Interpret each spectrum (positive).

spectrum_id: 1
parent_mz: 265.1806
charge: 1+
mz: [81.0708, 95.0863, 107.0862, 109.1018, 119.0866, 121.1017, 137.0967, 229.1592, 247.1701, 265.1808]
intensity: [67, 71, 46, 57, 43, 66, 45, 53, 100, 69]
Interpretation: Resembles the [M+H-H2O]+ spectrum of 12,15-dihydroxy-7-methyl-8-oxabicyclo[11.3.0]hexadeca-2,10-dien-9-one (CC1CCCC=CC2CC(O)CC2C(O)C=CC(=O)O1, m/z 263.1642); the precursor differs by +H2. That gives C16H25O3+. The link is tentative. RT = 981 s.
Peak assignments: 81.0708 = C6H9+; 95.0863 = C7H11+; 107.0862 = C8H11+; 109.1018 = C8H13+; 119.0866 = C9H11+; 121.1017 = C9H13+; 137.0967 = C9H13O+; 229.1592 = C16H21O+ (2 H2O lost); 247.1701 = C16H23O2+ (H2O lost); 265.1808 = C16H25O3+ precursor

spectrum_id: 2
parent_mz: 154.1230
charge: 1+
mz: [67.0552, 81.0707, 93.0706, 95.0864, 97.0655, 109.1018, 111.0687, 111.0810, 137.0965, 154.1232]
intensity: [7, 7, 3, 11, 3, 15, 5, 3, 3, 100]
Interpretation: The ion is C9H16NO+. RT = 981 s.
Peak assignments: 67.0552 = C5H7+ (C4H9NO lost); 81.0707 = C6H9+ (C3H7NO lost); 93.0706 = C7H9+ (C2H7NO lost); 95.0864 = C7H11+ (C2H5NO lost); 97.0655 = C6H9O+ (C3H7N lost); 109.1018 = C8H13+ (CH3NO lost); 111.0810 = C7H11O+ (C2H5N lost); 137.0965 = C9H13O+ (NH3 lost); 154.1232 = C9H16NO+ precursor

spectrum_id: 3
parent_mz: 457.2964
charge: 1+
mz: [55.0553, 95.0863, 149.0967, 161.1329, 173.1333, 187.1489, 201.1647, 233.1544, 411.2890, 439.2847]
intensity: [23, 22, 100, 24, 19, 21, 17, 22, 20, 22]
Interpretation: The ion is C28H41O5+. RT = 982 s.
Peak assignments: 55.0553 = C4H7+; 95.0863 = C7H11+; 149.0967 = C10H13O+; 161.1329 = C12H17+; 173.1333 = C13H17+; 187.1489 = C14H19+; 201.1647 = C15H21+; 233.1544 = C15H21O2+; 439.2847 = C28H39O4+ (H2O lost)

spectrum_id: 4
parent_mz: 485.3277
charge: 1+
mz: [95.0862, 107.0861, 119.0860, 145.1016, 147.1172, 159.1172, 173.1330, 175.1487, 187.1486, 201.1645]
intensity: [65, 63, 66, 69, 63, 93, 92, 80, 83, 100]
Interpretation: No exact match. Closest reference: Asiatic Acid, CC1CCC2(C(=O)O)CCC3(C)C(=CCC4C5(C)CC(O)C(O)C(C)(CO)C5CCC43C)C2C1C ([M+H-H2O]+ 471.3469), shifted by +13.9793 (+O -H2). That gives C30H45O5+. Reads as CH2 oxidized to a carbonyl. The formula is firmer than the structure. RT = 982 s.
Peak assignments: 95.0862 = C7H11+; 107.0861 = C8H11+; 119.0860 = C9H11+; 145.1016 = C11H13+; 147.1172 = C11H15+; 159.1172 = C12H15+; 173.1330 = C13H17+; 175.1487 = C13H19+; 187.1486 = C14H19+; 201.1645 = C15H21+

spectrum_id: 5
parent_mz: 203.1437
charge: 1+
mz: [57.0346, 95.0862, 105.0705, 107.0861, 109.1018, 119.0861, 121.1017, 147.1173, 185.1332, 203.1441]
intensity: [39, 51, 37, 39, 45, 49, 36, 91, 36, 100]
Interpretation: The ion is C14H19O+. RT = 983 s.
Peak assignments: 57.0346 = C3H5O+; 95.0862 = C7H11+; 105.0705 = C8H9+ (C6H10O lost); 107.0861 = C8H11+ (C6H8O lost); 109.1018 = C8H13+ (C6H6O lost); 119.0861 = C9H11+ (C5H8O lost); 121.1017 = C9H13+ (C5H6O lost); 147.1173 = C11H15+ (C3H4O lost); 185.1332 = C14H17+ (H2O lost); 203.1441 = C14H19O+ precursor

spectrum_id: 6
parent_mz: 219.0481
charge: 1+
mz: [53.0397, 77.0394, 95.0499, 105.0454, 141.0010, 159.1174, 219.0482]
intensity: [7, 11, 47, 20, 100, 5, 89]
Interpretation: Likely formula C12H10O2S ([M+H]+, ion C12H11O2S+). Class: Benzene and substituted derivatives. RT = 983 s.
Peak assignments: 53.0397 = C4H5+; 77.0394 = C6H5+; 95.0499 = C6H7O+; 141.0010 = C6H5O2S+ (C6H6 lost); 219.0482 = C12H11O2S+ precursor
Structure candidates for C12H10O2S [M+H]+, most likely first: Diphenylsulfone, O=S(=O)(c1ccccc1)c1ccccc1: 44%; other: 56%

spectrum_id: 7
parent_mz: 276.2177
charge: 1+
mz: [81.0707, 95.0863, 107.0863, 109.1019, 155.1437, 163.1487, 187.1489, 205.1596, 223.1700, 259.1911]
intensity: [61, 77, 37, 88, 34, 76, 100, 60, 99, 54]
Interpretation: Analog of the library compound (NC(CCCCCC(=O)O)CCCCC(=O)O); mass difference +30.0470, +C2H6. Ion C14H30NO4+, neutral C14H29NO4. Treat the relationship as a lead only. RT = 984 s.
Peak assignments: 81.0707 = C6H9+; 95.0863 = C7H11+; 107.0863 = C8H11+; 109.1019 = C8H13+; 163.1487 = C12H19+; 187.1489 = C14H19+ (H11NO4 lost); 205.1596 = C14H21O+ (H9NO3 lost); 223.1700 = C14H23O2+ (2 H2O + NH3 lost); 259.1911 = C14H27O4+ (NH3 lost)

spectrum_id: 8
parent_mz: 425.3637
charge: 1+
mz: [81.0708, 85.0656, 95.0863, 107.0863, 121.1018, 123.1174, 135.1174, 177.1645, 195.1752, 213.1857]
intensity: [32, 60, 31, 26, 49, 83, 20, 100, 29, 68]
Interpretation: The ion is C26H49O4+. RT = 985 s.
Peak assignments: 81.0708 = C6H9+; 85.0656 = C5H9O+; 95.0863 = C7H11+; 107.0863 = C8H11+; 121.1018 = C9H13+; 123.1174 = C9H15+; 135.1174 = C10H15+; 177.1645 = C13H21+; 195.1752 = C13H23O+; 213.1857 = C13H25O2+

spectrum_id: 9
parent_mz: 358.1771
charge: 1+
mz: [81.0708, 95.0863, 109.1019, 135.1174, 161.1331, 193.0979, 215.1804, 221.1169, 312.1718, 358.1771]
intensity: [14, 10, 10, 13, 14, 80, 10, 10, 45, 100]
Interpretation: Formula only (level 4): C19H23N3O4, [M+H]+. RT = 985 s.
Peak assignments: 81.0708 = C6H9+; 95.0863 = C7H11+; 109.1019 = C8H13+; 135.1174 = C10H15+; 161.1331 = C12H17+; 193.0979 = C10H13N2O2+; 215.1804 = C16H23+; 221.1169 = C11H15N3O2+•; 312.1718 = C18H22N3O2+ (CH2O2 lost); 358.1771 = C19H24N3O4+ precursor

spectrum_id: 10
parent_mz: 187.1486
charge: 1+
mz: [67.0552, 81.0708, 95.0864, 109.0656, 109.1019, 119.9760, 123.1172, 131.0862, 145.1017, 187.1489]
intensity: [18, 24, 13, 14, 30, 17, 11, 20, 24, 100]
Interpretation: The ion is C14H19+. RT = 986 s.
Peak assignments: 67.0552 = C5H7+; 81.0708 = C6H9+; 95.0864 = C7H11+ (C7H8 lost); 109.1019 = C8H13+ (C6H6 lost); 123.1172 = C9H15+ (C5H4 lost); 131.0862 = C10H11+ (C4H8 lost); 145.1017 = C11H13+ (C3H6 lost); 187.1489 = C14H19+ precursor

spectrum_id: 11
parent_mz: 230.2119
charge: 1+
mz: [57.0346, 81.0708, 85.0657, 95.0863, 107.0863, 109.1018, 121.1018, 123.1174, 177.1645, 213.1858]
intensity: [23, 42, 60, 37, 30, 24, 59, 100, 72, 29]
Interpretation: The ion is C13H28NO2+. RT = 987 s.
Peak assignments: 57.0346 = C3H5O+; 81.0708 = C6H9+; 85.0657 = C5H9O+; 95.0863 = C7H11+; 107.0863 = C8H11+; 109.1018 = C8H13+; 121.1018 = C9H13+; 123.1174 = C9H15+; 177.1645 = C13H21+ (2 H2O + NH3 lost); 213.1858 = C13H25O2+ (NH3 lost)

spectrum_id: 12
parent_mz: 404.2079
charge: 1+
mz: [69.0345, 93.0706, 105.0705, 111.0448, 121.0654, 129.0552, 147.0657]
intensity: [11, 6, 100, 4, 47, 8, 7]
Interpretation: Likely formula C22H26O6 ([M+NH4]+, ion C22H30NO6+). RT = 988 s.
Peak assignments: 69.0345 = C4H5O+; 93.0706 = C7H9+; 105.0705 = C8H9+; 111.0448 = C6H7O2+; 121.0654 = C8H9O+; 129.0552 = C6H9O3+; 147.0657 = C6H11O4+
Structure candidates for C22H26O6 [M+NH4]+, most likely first: Cc1ccc(C2OC3COC(c4ccc(C)cc4)OC3C(C(O)CO)O2)cc1: 47%; Cc1ccc(C2OCC(C(O)C(O)C3COC(c4ccc(C)cc4)O3)O2)cc1: 9%; Cc1ccccc1C1OC2COC(c3ccccc3C)OC2C(C(O)CO)O1: 4%; Cc1ccc(C2OCC(C3OC(c4ccc(C)cc4)OC3C(O)CO)O2)cc1: 3%; other: 37%

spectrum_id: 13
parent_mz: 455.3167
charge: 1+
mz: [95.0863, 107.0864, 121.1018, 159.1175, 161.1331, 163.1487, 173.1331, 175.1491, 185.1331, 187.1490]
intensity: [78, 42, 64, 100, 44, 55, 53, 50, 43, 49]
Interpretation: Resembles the [M+H-H2O]+ spectrum of Asiatic Acid (CC1CCC2(C(=O)O)CCC3(C)C(=CCC4C5(C)CC(O)C(O)C(C)(CO)C5CCC43C)C2C1C, m/z 471.3469); the precursor differs by -CH4. Ion formula C29H43O4+. The formula is firmer than the structure. RT = 988 s.
Peak assignments: 95.0863 = C7H11+; 107.0864 = C8H11+; 121.1018 = C9H13+; 159.1175 = C12H15+; 161.1331 = C12H17+; 163.1487 = C12H19+; 173.1331 = C13H17+; 175.1491 = C13H19+; 185.1331 = C14H17+; 187.1490 = C14H19+

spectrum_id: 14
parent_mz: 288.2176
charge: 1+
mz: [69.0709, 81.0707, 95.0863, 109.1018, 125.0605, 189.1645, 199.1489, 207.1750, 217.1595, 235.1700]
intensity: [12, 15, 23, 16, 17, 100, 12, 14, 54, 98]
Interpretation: The ion is C15H30NO4+. RT = 989 s.
Peak assignments: 69.0709 = C5H9+; 81.0707 = C6H9+; 95.0863 = C7H11+; 109.1018 = C8H13+; 125.0605 = C7H9O2+; 189.1645 = C14H21+ (CH9NO4 lost); 199.1489 = C15H19+ (H11NO4 lost); 207.1750 = C14H23O+ (CH7NO3 lost); 217.1595 = C15H21O+ (H9NO3 lost); 235.1700 = C15H23O2+ (2 H2O + NH3 lost)

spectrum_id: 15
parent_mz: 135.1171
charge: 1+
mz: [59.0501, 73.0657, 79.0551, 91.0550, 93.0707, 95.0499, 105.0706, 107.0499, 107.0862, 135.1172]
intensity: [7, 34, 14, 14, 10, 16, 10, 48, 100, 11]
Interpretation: The ion is C10H15+. RT = 989 s.
Peak assignments: 79.0551 = C6H7+ (C4H8 lost); 91.0550 = C7H7+ (C3H8 lost); 93.0707 = C7H9+ (C3H6 lost); 105.0706 = C8H9+ (C2H6 lost); 107.0862 = C8H11+ (C2H4 lost); 135.1172 = C10H15+ precursor

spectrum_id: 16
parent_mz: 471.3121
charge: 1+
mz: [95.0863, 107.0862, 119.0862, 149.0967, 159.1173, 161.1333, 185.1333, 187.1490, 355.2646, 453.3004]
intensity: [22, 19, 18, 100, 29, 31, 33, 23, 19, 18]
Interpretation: The ion is C29H43O5+. RT = 996 s.
Peak assignments: 95.0863 = C7H11+; 107.0862 = C8H11+; 119.0862 = C9H11+; 149.0967 = C10H13O+; 159.1173 = C12H15+; 161.1333 = C12H17+; 185.1333 = C14H17+; 187.1490 = C14H19+; 355.2646 = C24H35O2+; 453.3004 = C29H41O4+ (H2O lost)

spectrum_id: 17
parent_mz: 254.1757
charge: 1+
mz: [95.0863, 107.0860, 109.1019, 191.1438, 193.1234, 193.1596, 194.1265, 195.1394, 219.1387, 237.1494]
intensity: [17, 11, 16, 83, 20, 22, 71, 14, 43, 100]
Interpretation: Likely formula C14H20O3 ([M+NH4]+, ion C14H24NO3+). RT = 997 s.
Peak assignments: 95.0863 = C7H11+; 107.0860 = C8H11+; 109.1019 = C8H13+; 191.1438 = C13H19O+ (CH5NO2 lost); 193.1234 = C12H17O2+ (C2H7NO lost); 193.1596 = C13H21O+ (CH3NO2 lost); 195.1394 = C12H19O2+ (C2H5NO lost); 219.1387 = C14H19O2+ (H2O + NH3 lost); 237.1494 = C14H21O3+ (NH3 lost)

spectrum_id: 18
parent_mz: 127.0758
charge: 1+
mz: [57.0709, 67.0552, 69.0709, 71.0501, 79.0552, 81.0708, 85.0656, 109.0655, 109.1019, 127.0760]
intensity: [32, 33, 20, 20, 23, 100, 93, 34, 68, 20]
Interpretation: The ion is C7H11O2+. RT = 1000 s.
Peak assignments: 57.0709 = C4H9+ (C3H2O2 lost); 67.0552 = C5H7+ (C2H4O2 lost); 69.0709 = C5H9+ (C2H2O2 lost); 71.0501 = C4H7O+ (C3H4O lost); 79.0552 = C6H7+ (CH4O2 lost); 81.0708 = C6H9+ (CH2O2 lost); 85.0656 = C5H9O+ (C2H2O lost); 109.0655 = C7H9O+ (H2O lost); 127.0760 = C7H11O2+ precursor

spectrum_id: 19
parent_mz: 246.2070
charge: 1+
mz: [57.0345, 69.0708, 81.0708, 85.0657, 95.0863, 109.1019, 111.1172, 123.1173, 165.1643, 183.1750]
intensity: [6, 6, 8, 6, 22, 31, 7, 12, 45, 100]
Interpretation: The ion is C13H28NO3+. RT = 1000 s.
Peak assignments: 57.0345 = C3H5O+; 69.0708 = C5H9+; 81.0708 = C6H9+; 85.0657 = C5H9O+; 95.0863 = C7H11+; 109.1019 = C8H13+; 111.1172 = C8H15+; 123.1173 = C9H15+; 165.1643 = C12H21+ (CH7NO3 lost); 183.1750 = C12H23O+ (CH5NO2 lost)

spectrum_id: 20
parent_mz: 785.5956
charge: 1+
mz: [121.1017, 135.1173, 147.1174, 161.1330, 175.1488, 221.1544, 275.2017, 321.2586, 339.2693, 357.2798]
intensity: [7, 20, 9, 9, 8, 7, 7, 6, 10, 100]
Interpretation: The ion is C48H81O8+. Class: Steroids and steroid derivatives. RT = 1000 s.
Peak assignments: 121.1017 = C9H13+; 135.1173 = C10H15+; 147.1174 = C11H15+; 161.1330 = C12H17+; 175.1488 = C13H19+; 221.1544 = C14H21O2+; 275.2017 = C18H27O2+; 321.2586 = C24H33+; 339.2693 = C24H35O+; 357.2798 = C24H37O2+
Structure candidates for C24H40O4 [2M+H]+, most likely first: Deoxycholic acid, CC(CCC(=O)O)C1CCC2C3CCC4CC(O)CCC4(C)C3CC(O)C12C: 30%; ChenoDeoxyCholic acid, CC(CCC(=O)O)C1CCC2C3C(O)CC4CC(O)CCC4(C)C3CCC12C: 14%; Hyodeoxycholic acid, CC(CCC(=O)O)C1CCC2C3CC(O)C4CC(O)CCC4(C)C3CCC12C: 7%; 1beta,3alpha-Dihydroxy-5beta-cholan-24-oic Acid, CC(CCC(=O)O)C1CCC2C3CCC4CC(O)CC(O)C4(C)C3CCC12C: 4%; CC(CCC(=O)O)C1CCC2C3CCC4CC(O)CCC4(C)C3C(O)CC12C: 4%; other: 41%

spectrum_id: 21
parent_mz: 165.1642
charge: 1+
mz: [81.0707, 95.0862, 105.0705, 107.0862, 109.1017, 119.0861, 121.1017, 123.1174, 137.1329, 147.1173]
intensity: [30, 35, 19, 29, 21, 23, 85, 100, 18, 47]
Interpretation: The ion is C12H21+. RT = 1001 s.
Peak assignments: 81.0707 = C6H9+ (C6H12 lost); 95.0862 = C7H11+ (C5H10 lost); 107.0862 = C8H11+ (C4H10 lost); 109.1017 = C8H13+ (C4H8 lost); 121.1017 = C9H13+ (C3H8 lost); 123.1174 = C9H15+ (C3H6 lost); 137.1329 = C10H17+ (C2H4 lost)

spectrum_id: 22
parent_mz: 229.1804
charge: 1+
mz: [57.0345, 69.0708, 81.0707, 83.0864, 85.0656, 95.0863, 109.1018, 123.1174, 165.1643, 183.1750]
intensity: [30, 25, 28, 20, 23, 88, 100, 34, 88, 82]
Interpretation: Level 3: related to the [M+H-H2O]+ ion of Dodecanedioic acid, O=C(O)CCCCCCCCCCC(=O)O, with +CH4 (+16.0313 Da). Ion formula C13H25O3+. The link is tentative. RT = 1001 s.
Peak assignments: 57.0345 = C3H5O+; 69.0708 = C5H9+; 81.0707 = C6H9+; 83.0864 = C6H11+; 85.0656 = C5H9O+; 95.0863 = C7H11+; 109.1018 = C8H13+; 123.1174 = C9H15+; 165.1643 = C12H21+ (CH2O2 + H2O lost); 183.1750 = C12H23O+ (CH2O2 lost)

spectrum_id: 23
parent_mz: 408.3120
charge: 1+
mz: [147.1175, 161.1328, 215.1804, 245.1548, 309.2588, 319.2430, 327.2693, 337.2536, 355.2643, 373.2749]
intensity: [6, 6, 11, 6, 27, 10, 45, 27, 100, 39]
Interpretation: The ion is C24H42NO4+. Class: Steroids and steroid derivatives. RT = 1003 s.
Peak assignments: 147.1175 = C11H15+; 161.1328 = C12H17+; 215.1804 = C16H23+; 309.2588 = C23H33+ (CH9NO4 lost); 319.2430 = C24H31+ (H11NO4 lost); 327.2693 = C23H35O+ (CH7NO3 lost); 337.2536 = C24H33O+ (H9NO3 lost); 355.2643 = C24H35O2+ (2 H2O + NH3 lost); 373.2749 = C24H37O3+ (H2O + NH3 lost)

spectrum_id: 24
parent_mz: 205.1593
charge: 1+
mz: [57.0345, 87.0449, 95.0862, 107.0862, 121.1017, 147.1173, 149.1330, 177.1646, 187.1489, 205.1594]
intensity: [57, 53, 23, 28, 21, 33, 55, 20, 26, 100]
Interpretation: The ion is C14H21O+. RT = 1003 s.
Peak assignments: 57.0345 = C3H5O+; 95.0862 = C7H11+; 107.0862 = C8H11+ (C6H10O lost); 121.1017 = C9H13+ (C5H8O lost); 147.1173 = C11H15+ (C3H6O lost); 149.1330 = C11H17+ (C3H4O lost); 177.1646 = C13H21+ (CO lost); 187.1489 = C14H19+ (H2O lost); 205.1594 = C14H21O+ precursor

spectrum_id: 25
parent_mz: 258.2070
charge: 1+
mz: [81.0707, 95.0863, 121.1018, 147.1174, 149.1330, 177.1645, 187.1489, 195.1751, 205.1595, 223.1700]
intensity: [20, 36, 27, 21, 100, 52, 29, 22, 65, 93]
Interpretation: The ion is C14H28NO3+. RT = 1003 s.
Peak assignments: 81.0707 = C6H9+; 95.0863 = C7H11+; 121.1018 = C9H13+; 147.1174 = C11H15+; 149.1330 = C11H17+; 177.1645 = C13H21+ (CH7NO3 lost); 187.1489 = C14H19+ (H9NO3 lost); 195.1751 = C13H23O+ (CH5NO2 lost); 205.1595 = C14H21O+ (2 H2O + NH3 lost); 223.1700 = C14H23O2+ (H2O + NH3 lost)

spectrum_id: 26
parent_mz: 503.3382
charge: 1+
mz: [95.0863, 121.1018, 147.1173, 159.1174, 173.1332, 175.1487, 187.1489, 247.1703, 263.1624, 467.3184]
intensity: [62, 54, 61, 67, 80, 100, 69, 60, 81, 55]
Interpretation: The ion is C30H47O6+. Class: Prenol lipids. RT = 1005 s.
Peak assignments: 95.0863 = C7H11+; 121.1018 = C9H13+; 147.1173 = C11H15+; 159.1174 = C12H15+; 173.1332 = C13H17+; 175.1487 = C13H19+; 187.1489 = C14H19+; 247.1703 = C16H23O2+; 467.3184 = C30H43O4+ (2 H2O lost)

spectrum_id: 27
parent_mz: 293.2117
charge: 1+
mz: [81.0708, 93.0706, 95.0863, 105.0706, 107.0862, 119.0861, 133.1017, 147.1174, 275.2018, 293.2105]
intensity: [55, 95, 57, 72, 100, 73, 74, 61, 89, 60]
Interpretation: No annotation. RT = 1005 s

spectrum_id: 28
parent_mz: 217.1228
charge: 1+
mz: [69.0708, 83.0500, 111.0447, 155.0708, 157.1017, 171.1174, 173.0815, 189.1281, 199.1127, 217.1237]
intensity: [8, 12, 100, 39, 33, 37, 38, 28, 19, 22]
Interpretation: The ion is C14H17O2+. RT = 1010 s.
Peak assignments: 69.0708 = C5H9+; 83.0500 = C5H7O+; 111.0447 = C6H7O2+; 157.1017 = C12H13+ (C2H4O2 lost); 171.1174 = C13H15+ (CH2O2 lost); 189.1281 = C13H17O+ (CO lost); 199.1127 = C14H15O+ (H2O lost); 217.1237 = C14H17O2+ precursor

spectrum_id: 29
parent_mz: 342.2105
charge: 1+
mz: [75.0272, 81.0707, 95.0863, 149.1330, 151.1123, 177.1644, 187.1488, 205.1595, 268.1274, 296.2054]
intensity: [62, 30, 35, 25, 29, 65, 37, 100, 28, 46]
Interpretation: Likely formula C18H31NO3S ([M+H]+, ion C18H32NO3S+). RT = 1010 s.
Peak assignments: 75.0272 = C3H7S+; 81.0707 = C6H9+; 95.0863 = C7H11+; 149.1330 = C11H17+; 151.1123 = C10H15O+; 177.1644 = C13H21+; 187.1488 = C14H19+; 205.1595 = C14H21O+; 296.2054 = C17H30NOS+ (CH2O2 lost)

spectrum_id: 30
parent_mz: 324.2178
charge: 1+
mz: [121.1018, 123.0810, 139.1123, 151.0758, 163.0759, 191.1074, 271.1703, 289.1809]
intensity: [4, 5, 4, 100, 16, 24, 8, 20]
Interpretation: Likely formula C18H26O4 ([M+NH4]+, ion C18H30NO4+). RT = 1012 s.
Peak assignments: 121.1018 = C9H13+; 123.0810 = C8H11O+; 139.1123 = C9H15O+; 151.0758 = C9H11O2+; 163.0759 = C10H11O2+; 191.1074 = C12H15O2+; 271.1703 = C18H23O2+ (2 H2O + NH3 lost); 289.1809 = C18H25O3+ (H2O + NH3 lost)
Structure candidates for C18H26O4 [M+NH4]+, most likely first: 5'-Carboxy-gamma-chromanol, Cc1c(O)cc2c(c1C)OC(C)(CCCC(C)C(=O)O)CC2: 49%; other: 51%

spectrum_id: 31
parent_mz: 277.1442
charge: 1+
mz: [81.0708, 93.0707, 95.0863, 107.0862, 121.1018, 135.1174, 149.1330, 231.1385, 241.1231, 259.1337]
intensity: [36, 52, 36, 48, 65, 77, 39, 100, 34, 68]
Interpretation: The ion is C16H21O4+. RT = 1014 s.
Peak assignments: 81.0708 = C6H9+; 93.0707 = C7H9+; 95.0863 = C7H11+; 107.0862 = C8H11+; 121.1018 = C9H13+; 135.1174 = C10H15+; 149.1330 = C11H17+; 231.1385 = C15H19O2+ (CH2O2 lost); 241.1231 = C16H17O2+ (2 H2O lost); 259.1337 = C16H19O3+ (H2O lost)
Structure candidates, most likely first: CC1=C(C)C(=O)C(CCC2(C)CCC(=O)O2)=C(C)C1=O as [M+H]+: 11%; CC(=CCC1=C(C)C(=O)C(C)=C(C)C1=O)CCC(=O)O as [M+H]+: 7%; Tocopheronic acid, CC1=C(C)C(=O)C(CCC(C)(O)CCC(=O)O)=C(C)C1=O as [M+H-H2O]+: 6%; other: 76%

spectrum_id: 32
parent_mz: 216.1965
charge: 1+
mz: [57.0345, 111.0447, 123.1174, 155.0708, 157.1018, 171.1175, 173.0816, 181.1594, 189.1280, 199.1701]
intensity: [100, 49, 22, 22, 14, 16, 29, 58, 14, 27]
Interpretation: Likely formula C12H22O2 ([M+NH4]+, ion C12H26NO2+). RT = 1014 s.
Peak assignments: 57.0345 = C3H5O+; 123.1174 = C9H15+ (C3H11NO2 lost); 181.1594 = C12H21O+ (H2O + NH3 lost); 199.1701 = C12H23O2+ (NH3 lost)

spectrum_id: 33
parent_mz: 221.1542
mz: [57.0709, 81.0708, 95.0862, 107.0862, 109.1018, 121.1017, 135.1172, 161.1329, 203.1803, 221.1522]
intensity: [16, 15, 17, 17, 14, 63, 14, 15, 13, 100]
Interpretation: Unassigned. RT = 1015 s

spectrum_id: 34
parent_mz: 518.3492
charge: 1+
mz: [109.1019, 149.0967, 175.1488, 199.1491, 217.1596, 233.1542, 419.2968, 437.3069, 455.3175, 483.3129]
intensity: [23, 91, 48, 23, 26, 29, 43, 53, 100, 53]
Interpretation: The ion is C30H48NO6+. RT = 1016 s.
Peak assignments: 109.1019 = C8H13+; 149.0967 = C10H13O+; 175.1488 = C13H19+; 199.1491 = C15H19+; 217.1596 = C15H21O+; 233.1542 = C15H21O2+; 419.2968 = C29H39O2+ (CH9NO4 lost); 437.3069 = C29H41O3+ (CH7NO3 lost); 455.3175 = C29H43O4+ (CH5NO2 lost); 483.3129 = C30H43O5+ (H2O + NH3 lost)

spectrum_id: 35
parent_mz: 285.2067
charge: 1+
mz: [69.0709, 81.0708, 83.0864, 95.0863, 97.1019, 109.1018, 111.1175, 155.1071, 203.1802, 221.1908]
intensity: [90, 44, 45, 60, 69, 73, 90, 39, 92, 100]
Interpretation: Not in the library, but it fragments like Dodecanedioic acid (O=C(O)CCCCCCCCCCC(=O)O) offset by +54.0470 = +C4H6. So [M+H]+ of C16H28O4. The link is tentative. RT = 1016 s.
Peak assignments: 69.0709 = C5H9+; 81.0708 = C6H9+; 83.0864 = C6H11+; 95.0863 = C7H11+; 97.1019 = C7H13+; 109.1018 = C8H13+; 111.1175 = C8H15+; 155.1071 = C9H15O2+; 203.1802 = C15H23+ (CH6O4 lost); 221.1908 = C15H25O+ (CH2O2 + H2O lost)

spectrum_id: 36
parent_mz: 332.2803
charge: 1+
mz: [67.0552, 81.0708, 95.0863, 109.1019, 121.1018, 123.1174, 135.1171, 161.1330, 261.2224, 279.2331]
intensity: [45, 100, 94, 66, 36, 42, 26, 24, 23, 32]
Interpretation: Likely formula C18H34O4 ([M+NH4]+, ion C18H38NO4+). RT = 1017 s.
Peak assignments: 67.0552 = C5H7+; 81.0708 = C6H9+; 95.0863 = C7H11+; 109.1019 = C8H13+; 121.1018 = C9H13+; 123.1174 = C9H15+; 135.1171 = C10H15+; 161.1330 = C12H17+; 261.2224 = C18H29O+ (H9NO3 lost); 279.2331 = C18H31O2+ (2 H2O + NH3 lost)

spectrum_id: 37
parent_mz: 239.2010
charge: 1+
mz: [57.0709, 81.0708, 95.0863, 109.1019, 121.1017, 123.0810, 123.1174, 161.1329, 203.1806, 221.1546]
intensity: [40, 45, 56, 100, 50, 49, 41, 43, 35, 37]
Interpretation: Likely formula C15H26O2 ([M+H]+, ion C15H27O2+). RT = 1018 s.
Peak assignments: 57.0709 = C4H9+; 81.0708 = C6H9+; 95.0863 = C7H11+; 109.1019 = C8H13+; 121.1017 = C9H13+; 123.0810 = C8H11O+; 123.1174 = C9H15+; 161.1329 = C12H17+ (C3H10O2 lost); 203.1806 = C15H23+ (2 H2O lost)

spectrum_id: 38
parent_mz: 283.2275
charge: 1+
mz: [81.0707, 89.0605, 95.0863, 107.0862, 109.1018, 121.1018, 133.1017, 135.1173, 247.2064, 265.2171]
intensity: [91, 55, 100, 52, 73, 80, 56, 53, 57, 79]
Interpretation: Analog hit: FA 18:2;O3 | [M+H-H2O]+ | delta -27.9949 | -CO. Ion formula C17H31O3+. The link is tentative. RT = 1019 s.
Peak assignments: 81.0707 = C6H9+; 95.0863 = C7H11+; 107.0862 = C8H11+; 109.1018 = C8H13+; 121.1018 = C9H13+; 133.1017 = C10H13+; 135.1173 = C10H15+; 247.2064 = C17H27O+ (2 H2O lost); 265.2171 = C17H29O2+ (H2O lost)

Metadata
Sample origin: Mus musculus
Instrument: Q-Exactive
Study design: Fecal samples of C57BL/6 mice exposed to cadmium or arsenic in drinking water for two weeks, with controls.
Material: feces
Medium: drinking water
Time: 2 weeks exposure
Method: nanoLC Q-Exactive positive DDA
Strain: C57BL/6
Dataset: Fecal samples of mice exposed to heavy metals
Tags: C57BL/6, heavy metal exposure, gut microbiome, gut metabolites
